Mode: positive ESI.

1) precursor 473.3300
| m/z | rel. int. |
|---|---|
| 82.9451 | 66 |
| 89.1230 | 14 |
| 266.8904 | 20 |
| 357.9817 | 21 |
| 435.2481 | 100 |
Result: No confident match or formula. Observed at 325 s.

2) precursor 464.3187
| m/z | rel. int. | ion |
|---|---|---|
| 75.0266 | 100 | C3H7S+ |
| 92.0529 | 32 | C3H10NS+ |
| 159.1158 | 2 |  |
| 179.1668 | 2 |  |
| 211.1488 | 2 |  |
| 256.0844 | 2 |  |
| 337.2538 | 4 |  |
| 369.7909 | 2 |  |
| 399.9680 | 2 |  |
| 416.3157 | 4 | C26H42NO3+ |
| 438.2864 | 2 |  |
| 446.3092 | 8 | C27H44NO2S+ |
| 464.3210 | 11 | precursor |
Result: Likely formula C27H45NO3S ([M+H]+, ion C27H46NO3S+). Confidence 0.95. Observed at 332 s.
Candidates for C27H45NO3S [M+H]+, with the chance of each: CSCCNC(=O)CCC(C)C1CCC2C3C(=O)CC4CC(O)CCC4(C)C3CCC12C (in silico) 0.15; none of these 0.85

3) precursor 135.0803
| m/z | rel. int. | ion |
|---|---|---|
| 65.0390 | 3 |  |
| 79.0544 | 6 | C6H7+ |
| 91.0542 | 13 | C7H7+ |
| 105.0700 | 11 | C8H9+ |
| 107.0855 | 100 | C8H11+ |
| 108.0888 | 6 |  |
| 109.0648 | 4 |  |
| 135.0806 | 20 | precursor |
Result: Composition C9H11O+; not identified further. Class: Benzene and substituted derivatives. Confidence 1.00. Observed at 333 s.

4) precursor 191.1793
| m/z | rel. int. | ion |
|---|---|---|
| 55.0546 | 3 | C4H7+ |
| 57.0704 | 2 |  |
| 67.0546 | 1 |  |
| 69.0702 | 14 | C5H9+ |
| 79.0544 | 2 | C6H7+ |
| 81.0702 | 9 | C6H9+ |
| 83.0856 | 9 | C6H11+ |
| 93.0699 | 15 | C7H9+ |
| 95.0856 | 48 | C7H11+ |
| 97.1012 | 6 | C7H13+ |
| 107.0855 | 27 | C8H11+ |
| 109.1012 | 24 | C8H13+ |
| 121.1012 | 54 | C9H13+ |
| 122.1044 | 4 |  |
| 123.1168 | 5 | C9H15+ |
| 135.1168 | 51 | C10H15+ |
| 136.1197 | 2 |  |
| 146.0602 | 4 |  |
| 149.0969 | 1 |  |
| 149.1323 | 12 | C11H17+ |
| 163.1483 | 1 |  |
| 191.1794 | 100 | precursor |
Result: Composition C14H23+; not identified further. Confidence 1.00. Observed at 336 s.

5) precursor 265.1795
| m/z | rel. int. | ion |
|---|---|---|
| 54.0216 | 5 |  |
| 55.0294 | 4 |  |
| 57.0703 | 73 | C4H9+ |
| 58.0741 | 5 |  |
| 100.8620 | 6 |  |
| 119.0855 | 33 | C9H11+ |
| 144.0748 | 4 |  |
| 145.1001 | 5 |  |
| 159.1168 | 8 | C12H15+ |
| 201.1637 | 12 | C15H21+ |
| 219.1745 | 28 | C15H23O+ |
| 265.1789 | 100 | precursor |
Result: Composition C16H25O3+; not identified further. Confidence 0.99. Observed at 337 s.

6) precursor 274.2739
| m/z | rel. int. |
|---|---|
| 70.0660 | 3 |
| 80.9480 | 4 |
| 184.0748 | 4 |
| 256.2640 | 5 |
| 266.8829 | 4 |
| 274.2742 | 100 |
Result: No confident match or formula. Observed at 339 s.

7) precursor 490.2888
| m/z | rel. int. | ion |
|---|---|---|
| 53.9572 | 5 |  |
| 71.9112 | 6 |  |
| 104.1070 | 100 | C5H14NO+ |
| 146.9812 | 12 | C2H5NaO4P+ |
| 165.9426 | 6 |  |
| 166.9202 | 7 |  |
| 193.7855 | 7 |  |
| 431.2162 | 45 | C19H37NaO7P+ |
| 488.1558 | 8 |  |
Result: Lipid LPC 14:0 (C22H46NO7P, [M+Na]+); chains and positions are not fixed. Confidence 0.95. Observed at 340 s.

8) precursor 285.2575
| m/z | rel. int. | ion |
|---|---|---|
| 57.0704 | 4 | C4H9+ |
| 67.0547 | 4 | C5H7+ |
| 81.0702 | 26 | C6H9+ |
| 83.0857 | 5 | C6H11+ |
| 93.0698 | 9 | C7H9+ |
| 95.0855 | 27 | C7H11+ |
| 107.0854 | 11 | C8H11+ |
| 109.1012 | 24 | C8H13+ |
| 119.0856 | 5 | C9H11+ |
| 121.1013 | 18 | C9H13+ |
| 123.1172 | 14 | C9H15+ |
| 133.1012 | 12 | C10H13+ |
| 135.1168 | 25 | C10H15+ |
| 147.1170 | 11 | C11H15+ |
| 149.1330 | 22 | C11H17+ |
| 161.1323 | 21 | C12H17+ |
| 163.1479 | 14 | C12H19+ |
| 175.1479 | 25 | C13H19+ |
| 189.1641 | 31 | C14H21+ |
| 203.1793 | 14 | C15H23+ |
| 215.1798 | 5 | C16H23+ |
| 285.2580 | 100 | precursor |
Result: Composition C21H33+; not identified further. Class: Steroids and steroid derivatives. Confidence 1.00. Observed at 343 s.
Candidates, with the chance of each: pregnanediol, CC(O)C1CCC2C3CCC4CC(O)CCC4(C)C3CCC12C as [M+H-2H2O]+ 0.46; 5alpha-pregnene-3beta-ol, C=CC1CCC2C3CCC4CC(O)CCC4(C)C3CCC12C as [M+H-H2O]+ 0.04; none of these 0.50

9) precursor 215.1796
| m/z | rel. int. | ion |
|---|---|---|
| 67.0545 | 2 | C5H7+ |
| 79.0543 | 2 | C6H7+ |
| 81.0701 | 5 | C6H9+ |
| 83.0856 | 2 | C6H11+ |
| 91.0542 | 2 | C7H7+ |
| 93.0699 | 5 | C7H9+ |
| 95.0855 | 10 | C7H11+ |
| 105.0699 | 9 | C8H9+ |
| 107.0855 | 10 | C8H11+ |
| 109.1012 | 5 | C8H13+ |
| 117.0704 | 1 | C9H9+ |
| 119.0856 | 10 | C9H11+ |
| 121.1012 | 9 | C9H13+ |
| 131.0856 | 4 | C10H11+ |
| 133.1012 | 16 | C10H13+ |
| 135.1168 | 3 | C10H15+ |
| 145.1012 | 10 | C11H13+ |
| 147.1168 | 4 | C11H15+ |
| 159.1169 | 15 | C12H15+ |
| 173.1326 | 8 | C13H17+ |
| 187.1484 | 3 | C14H19+ |
| 215.1796 | 100 | precursor |
Result: Composition C16H23+; not identified further. Confidence 1.00. Observed at 344 s.

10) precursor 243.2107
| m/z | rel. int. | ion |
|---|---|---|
| 67.0545 | 3 | C5H7+ |
| 81.0701 | 15 | C6H9+ |
| 93.0699 | 8 | C7H9+ |
| 95.0856 | 15 | C7H11+ |
| 105.0699 | 7 | C8H9+ |
| 107.0855 | 10 | C8H11+ |
| 109.1012 | 10 | C8H13+ |
| 119.0856 | 6 | C9H11+ |
| 121.1012 | 9 | C9H13+ |
| 133.1012 | 10 | C10H13+ |
| 135.1168 | 15 | C10H15+ |
| 145.1012 | 5 | C11H13+ |
| 147.1169 | 17 | C11H15+ |
| 149.1325 | 12 | C11H17+ |
| 159.1170 | 6 | C12H15+ |
| 161.1326 | 11 | C12H17+ |
| 173.1326 | 8 | C13H17+ |
| 187.1482 | 14 | C14H19+ |
| 201.1637 | 6 | C15H21+ |
| 215.1795 | 3 | C16H23+ |
| 225.1639 | 6 |  |
| 243.2107 | 100 | precursor |
Result: Composition C18H27+; not identified further. Confidence 1.00. Observed at 344 s.

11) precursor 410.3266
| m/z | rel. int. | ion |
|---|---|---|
| 77.9293 | 9 |  |
| 103.0277 | 10 |  |
| 170.8837 | 10 |  |
| 172.1473 | 9 |  |
| 335.1462 | 18 |  |
| 357.2792 | 100 | C24H37O2+ |
| 410.3256 | 15 | precursor |
Result: Composition C24H44NO4+; not identified further. Confidence 0.98. Observed at 344 s.
Candidates for C24H40O4 [M+NH4]+, with the chance of each: Hyodeoxycholic acid, CC(CCC(=O)O)C1CCC2C3CC(O)C4CC(O)CCC4(C)C3CCC12C 0.29; Isodeoxycholic acid, CC(CCC(=O)O)C1CCC2C3C(O)CC4CCCCC4(C)C3CC(O)C12C 0.03; none of these 0.68

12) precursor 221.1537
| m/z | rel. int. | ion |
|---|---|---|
| 69.0702 | 7 | C5H9+ |
| 79.0544 | 6 | C6H7+ |
| 81.0700 | 15 | C6H9+ |
| 85.0649 | 6 | C5H9O+ |
| 93.0700 | 17 | C7H9+ |
| 95.0856 | 10 | C7H11+ |
| 105.0699 | 18 | C8H9+ |
| 107.0855 | 41 | C8H11+ |
| 119.0856 | 19 | C9H11+ |
| 121.1012 | 7 | C9H13+ |
| 133.1011 | 11 | C10H13+ |
| 147.0805 | 7 | C10H11O+ |
| 159.1169 | 18 | C12H15+ |
| 161.0964 | 7 | C11H13O+ |
| 161.1326 | 100 | C12H17+ |
| 162.1360 | 6 |  |
| 165.0912 | 11 | C10H13O2+ |
| 175.1121 | 7 | C12H15O+ |
| 175.1481 | 17 | C13H19+ |
| 185.1326 | 20 | C14H17+ |
| 203.1431 | 35 | C14H19O+ |
| 221.1539 | 64 | precursor |
Result: Composition C14H21O2+; not identified further. Confidence 1.00. Observed at 344 s.

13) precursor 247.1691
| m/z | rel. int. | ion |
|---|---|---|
| 55.0548 | 11 | C4H7+ |
| 81.0701 | 18 | C6H9+ |
| 93.0700 | 13 | C7H9+ |
| 95.0855 | 13 | C7H11+ |
| 101.0597 | 10 | C5H9O2+ |
| 105.0699 | 23 | C8H9+ |
| 107.0855 | 13 | C8H11+ |
| 119.0856 | 40 | C9H11+ |
| 131.0856 | 12 | C10H11+ |
| 133.1012 | 35 | C10H13+ |
| 145.1012 | 19 | C11H13+ |
| 147.1169 | 14 | C11H15+ |
| 159.1170 | 12 | C12H15+ |
| 169.1013 | 12 | C13H13+ |
| 173.0963 | 7 | C12H13O+ |
| 185.1325 | 13 | C14H17+ |
| 187.1124 | 9 | C13H15O+ |
| 187.1481 | 59 | C14H19+ |
| 201.1637 | 10 |  |
| 211.1483 | 33 | C16H19+ |
| 229.1589 | 25 | C16H21O+ |
| 247.1693 | 100 | precursor |
Result: Level 3: related to the [M+H-H2O]+ ion of 7-methylidene-10-oxo-4-propan-2-ylundec-5-enoic acid, C=C(C=CC(CCC(=O)O)C(C)C)CCC(C)=O, with +C (+12.0000 Da). That gives C16H23O2+. Treat the relationship as a lead only. Observed at 344 s.

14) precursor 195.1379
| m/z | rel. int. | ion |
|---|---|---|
| 55.0547 | 4 | C4H7+ |
| 67.0546 | 3 |  |
| 69.0702 | 3 |  |
| 79.0545 | 7 | C6H7+ |
| 81.0701 | 46 | C6H9+ |
| 93.0699 | 29 | C7H9+ |
| 95.0856 | 16 | C7H11+ |
| 101.0597 | 4 | C5H9O2+ |
| 107.0856 | 20 | C8H11+ |
| 113.9638 | 17 |  |
| 121.0648 | 3 |  |
| 121.1012 | 8 | C9H13+ |
| 131.9743 | 8 |  |
| 133.1013 | 11 | C10H13+ |
| 135.0441 | 5 |  |
| 135.0810 | 4 | C9H11O+ |
| 135.1169 | 100 | C10H15+ |
| 136.1202 | 6 |  |
| 149.1326 | 13 | C11H17+ |
| 159.1169 | 13 | C12H15+ |
| 177.1275 | 27 | C12H17O+ |
| 195.1380 | 15 | precursor |
Result: Composition C12H19O2+; not identified further. Confidence 1.00. Observed at 345 s.

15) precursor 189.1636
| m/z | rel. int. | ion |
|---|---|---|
| 55.0547 | 1 | C4H7+ |
| 67.0546 | 3 | C5H7+ |
| 69.0702 | 2 | C5H9+ |
| 79.0544 | 3 | C6H7+ |
| 81.0701 | 21 | C6H9+ |
| 91.0543 | 5 | C7H7+ |
| 93.0699 | 15 | C7H9+ |
| 95.0855 | 32 | C7H11+ |
| 105.0699 | 12 | C8H9+ |
| 107.0855 | 23 | C8H11+ |
| 109.1012 | 10 | C8H13+ |
| 119.0855 | 15 | C9H11+ |
| 121.1011 | 5 | C9H13+ |
| 133.1012 | 31 | C10H13+ |
| 134.1041 | 2 |  |
| 143.0850 | 2 |  |
| 145.1012 | 3 | C11H13+ |
| 147.1168 | 16 | C11H15+ |
| 148.1201 | 1 |  |
| 161.1326 | 11 | C12H17+ |
| 171.1168 | 3 |  |
| 189.1638 | 100 | precursor |
Result: Composition C14H21+; not identified further. Confidence 1.00. Observed at 345 s.

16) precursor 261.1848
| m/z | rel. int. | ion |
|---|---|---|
| 55.0548 | 7 | C4H7+ |
| 81.0701 | 11 | C6H9+ |
| 93.0700 | 10 | C7H9+ |
| 95.0856 | 19 | C7H11+ |
| 101.0598 | 9 | C5H9O2+ |
| 105.0699 | 18 | C8H9+ |
| 107.0856 | 15 | C8H11+ |
| 109.1013 | 9 | C8H13+ |
| 119.0856 | 27 | C9H11+ |
| 121.1013 | 8 | C9H13+ |
| 133.1012 | 33 | C10H13+ |
| 145.1013 | 13 | C11H13+ |
| 147.1169 | 28 | C11H15+ |
| 159.1167 | 11 | C12H15+ |
| 160.1248 | 8 | C12H16+• |
| 161.1326 | 17 | C12H17+ |
| 183.1169 | 11 | C14H15+ |
| 199.1483 | 7 | C15H19+ |
| 201.1638 | 24 | C15H21+ |
| 225.1640 | 21 | C17H21+ |
| 243.1746 | 18 | C17H23O+ |
| 261.1848 | 100 | precursor |
Result: Composition C17H25O2+; not identified further. Possibly formed in the source. Confidence 1.00. Observed at 345 s.

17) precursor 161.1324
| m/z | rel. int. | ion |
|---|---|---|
| 55.0547 | 2 |  |
| 67.0546 | 5 | C5H7+ |
| 69.0702 | 5 | C5H9+ |
| 79.0545 | 4 | C6H7+ |
| 81.0701 | 15 | C6H9+ |
| 91.0543 | 15 | C7H7+ |
| 93.0700 | 10 | C7H9+ |
| 95.0856 | 5 | C7H11+ |
| 105.0700 | 44 | C8H9+ |
| 106.0731 | 2 |  |
| 107.0857 | 3 | C8H11+ |
| 117.0701 | 2 |  |
| 119.0856 | 49 | C9H11+ |
| 120.0887 | 4 |  |
| 133.1013 | 31 | C10H13+ |
| 134.1046 | 2 |  |
| 143.0857 | 1 |  |
| 159.1173 | 1 |  |
| 161.1326 | 100 | precursor |
Result: Composition C12H17+; not identified further. Confidence 0.99. Observed at 346 s.

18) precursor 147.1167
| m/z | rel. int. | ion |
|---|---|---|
| 55.0548 | 4 | C4H7+ |
| 64.9276 | 5 |  |
| 67.0546 | 5 | C5H7+ |
| 69.0703 | 3 |  |
| 79.0544 | 5 | C6H7+ |
| 81.0701 | 4 | C6H9+ |
| 91.0543 | 25 | C7H7+ |
| 93.0700 | 4 | C7H9+ |
| 105.0699 | 70 | C8H9+ |
| 105.9537 | 4 |  |
| 106.0731 | 4 |  |
| 117.0696 | 2 |  |
| 119.0856 | 52 | C9H11+ |
| 120.0892 | 3 |  |
| 123.9644 | 28 |  |
| 145.1013 | 4 |  |
| 147.1169 | 100 | precursor |
Result: Composition C11H15+; not identified further. Confidence 1.00. Observed at 346 s.

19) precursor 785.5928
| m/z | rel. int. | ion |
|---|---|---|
| 81.0700 | 5 | C6H9+ |
| 95.0857 | 4 | C7H11+ |
| 109.1012 | 4 | C8H13+ |
| 121.1016 | 4 |  |
| 135.1167 | 8 | C10H15+ |
| 147.1169 | 4 | C11H15+ |
| 149.1326 | 5 | C11H17+ |
| 161.1324 | 6 | C12H17+ |
| 163.1483 | 4 | C12H19+ |
| 175.1478 | 5 | C13H19+ |
| 189.1646 | 4 |  |
| 195.1382 | 7 | C12H19O2+ |
| 215.1797 | 11 | C16H23+ |
| 221.1540 | 5 | C14H21O2+ |
| 229.1959 | 5 | C17H25+ |
| 243.2108 | 4 | C18H27+ |
| 247.1693 | 6 | C16H23O2+ |
| 275.2005 | 5 | C18H27O2+ |
| 321.2584 | 5 | C24H33+ |
| 339.2689 | 14 | C24H35O+ |
| 357.2790 | 100 | C24H37O2+ |
| 358.2827 | 13 |  |
Result: Composition C48H81O8+; not identified further. Class: Steroids and steroid derivatives. Confidence 1.00. Observed at 346 s.
Candidates for C24H40O4 [2M+H]+, with the chance of each: Deoxycholic acid, CC(CCC(=O)O)C1CCC2C3CCC4CC(O)CCC4(C)C3CC(O)C12C 0.30; ChenoDeoxyCholic acid, CC(CCC(=O)O)C1CCC2C3C(O)CC4CC(O)CCC4(C)C3CCC12C 0.14; Hyodeoxycholic acid, CC(CCC(=O)O)C1CCC2C3CC(O)C4CC(O)CCC4(C)C3CCC12C 0.07; 1beta,3alpha-Dihydroxy-5beta-cholan-24-oic Acid, CC(CCC(=O)O)C1CCC2C3CCC4CC(O)CC(O)C4(C)C3CCC12C 0.04; CC(CCC(=O)O)C1CCC2C3CCC4CC(O)CCC4(C)C3C(O)CC12C 0.04; none of these 0.41

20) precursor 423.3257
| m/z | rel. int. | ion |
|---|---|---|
| 81.0701 | 27 | C6H9+ |
| 95.0856 | 65 | C7H11+ |
| 107.0857 | 31 | C8H11+ |
| 109.1013 | 40 | C8H13+ |
| 119.0857 | 30 | C9H11+ |
| 121.1011 | 35 | C9H13+ |
| 133.1010 | 29 | C10H13+ |
| 145.1015 | 45 | C11H13+ |
| 147.1169 | 33 | C11H15+ |
| 149.1327 | 21 | C11H17+ |
| 159.1172 | 34 | C12H15+ |
| 161.1329 | 34 | C12H17+ |
| 163.1482 | 25 | C12H19+ |
| 173.1328 | 38 | C13H17+ |
| 175.1483 | 43 | C13H19+ |
| 177.1636 | 31 | C13H21+ |
| 187.1482 | 58 | C14H19+ |
| 189.1640 | 42 | C14H21+ |
| 201.1640 | 42 | C15H21+ |
| 203.1802 | 38 | C15H23+ |
| 233.1537 | 38 | C15H21O2+ |
| 423.3254 | 100 | precursor |
Result: Composition C29H43O2+; not identified further. Confidence 1.00. Observed at 348 s.

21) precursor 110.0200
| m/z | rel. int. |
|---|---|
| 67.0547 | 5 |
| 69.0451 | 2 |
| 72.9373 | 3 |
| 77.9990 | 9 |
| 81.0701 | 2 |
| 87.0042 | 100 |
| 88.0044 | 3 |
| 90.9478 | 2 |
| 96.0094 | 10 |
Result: No annotation. Observed at 349 s.

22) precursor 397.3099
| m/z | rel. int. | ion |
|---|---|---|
| 81.0701 | 19 | C6H9+ |
| 93.0698 | 6 | C7H9+ |
| 95.0858 | 26 | C7H11+ |
| 97.1013 | 19 | C7H13+ |
| 105.0701 | 14 | C8H9+ |
| 107.0857 | 15 | C8H11+ |
| 109.1013 | 6 | C8H13+ |
| 119.0858 | 8 | C9H11+ |
| 121.1011 | 13 | C9H13+ |
| 131.0859 | 6 | C10H11+ |
| 133.1011 | 17 | C10H13+ |
| 135.1165 | 7 | C10H15+ |
| 145.1014 | 22 | C11H13+ |
| 147.1168 | 23 | C11H15+ |
| 159.1167 | 32 | C12H15+ |
| 161.1324 | 19 | C12H17+ |
| 173.1333 | 6 | C13H17+ |
| 199.1483 | 5 | C15H19+ |
| 213.1637 | 7 | C16H21+ |
| 227.1805 | 6 |  |
| 241.1961 | 8 | C18H25+ |
| 397.3106 | 100 | precursor |
Result: Composition C27H41O2+; not identified further. Class: Steroids and steroid derivatives. Confidence 1.00. Observed at 350 s.

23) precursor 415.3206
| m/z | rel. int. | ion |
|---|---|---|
| 81.0701 | 15 | C6H9+ |
| 95.0858 | 27 | C7H11+ |
| 97.1013 | 17 | C7H13+ |
| 105.0701 | 12 | C8H9+ |
| 107.0856 | 33 | C8H11+ |
| 109.1014 | 23 | C8H13+ |
| 119.0858 | 36 | C9H11+ |
| 121.1012 | 19 | C9H13+ |
| 131.0853 | 12 | C10H11+ |
| 133.1012 | 24 | C10H13+ |
| 135.1166 | 14 | C10H15+ |
| 145.1016 | 33 | C11H13+ |
| 147.1172 | 26 | C11H15+ |
| 159.1169 | 33 | C12H15+ |
| 161.1327 | 25 | C12H17+ |
| 173.1330 | 14 | C13H17+ |
| 199.1482 | 17 | C15H19+ |
| 213.1642 | 24 | C16H21+ |
| 289.2161 | 19 | C19H29O2+ |
| 303.2321 | 23 | C20H31O2+ |
| 397.3101 | 100 | C27H41O2+ |
| 398.3140 | 23 |  |
Result: Composition C27H43O3+; not identified further. Class: Steroids and steroid derivatives. Confidence 1.00. Observed at 350 s.

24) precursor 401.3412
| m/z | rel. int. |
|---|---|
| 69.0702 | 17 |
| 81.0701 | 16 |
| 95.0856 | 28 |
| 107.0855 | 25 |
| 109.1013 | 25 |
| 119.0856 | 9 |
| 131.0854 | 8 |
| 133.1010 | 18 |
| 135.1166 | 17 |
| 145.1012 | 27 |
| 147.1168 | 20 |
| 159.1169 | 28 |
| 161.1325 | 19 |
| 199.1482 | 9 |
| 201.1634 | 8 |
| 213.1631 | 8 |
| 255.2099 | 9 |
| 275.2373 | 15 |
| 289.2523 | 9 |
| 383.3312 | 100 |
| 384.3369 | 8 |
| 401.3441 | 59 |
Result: No confident match or formula. Observed at 359 s.

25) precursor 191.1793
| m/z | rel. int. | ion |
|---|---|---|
| 69.0702 | 12 | C5H9+ |
| 79.0544 | 7 | C6H7+ |
| 93.0701 | 6 | C7H9+ |
| 95.0856 | 50 | C7H11+ |
| 105.0697 | 6 | C8H9+ |
| 107.0851 | 22 | C8H11+ |
| 109.1014 | 27 | C8H13+ |
| 121.1012 | 58 | C9H13+ |
| 133.0646 | 11 |  |
| 135.1168 | 47 | C10H15+ |
| 149.1321 | 7 | C11H17+ |
| 191.1793 | 100 | precursor |
Result: Composition C14H23+; not identified further. Confidence 1.00. Observed at 361 s.

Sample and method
Organism: Rattus
MS platform: Q Exactive
Preparation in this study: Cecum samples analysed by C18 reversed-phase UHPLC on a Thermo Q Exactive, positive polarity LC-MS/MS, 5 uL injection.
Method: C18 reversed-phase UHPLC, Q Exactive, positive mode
Material: cecum
Title: SEED - Rat Cecum
Repository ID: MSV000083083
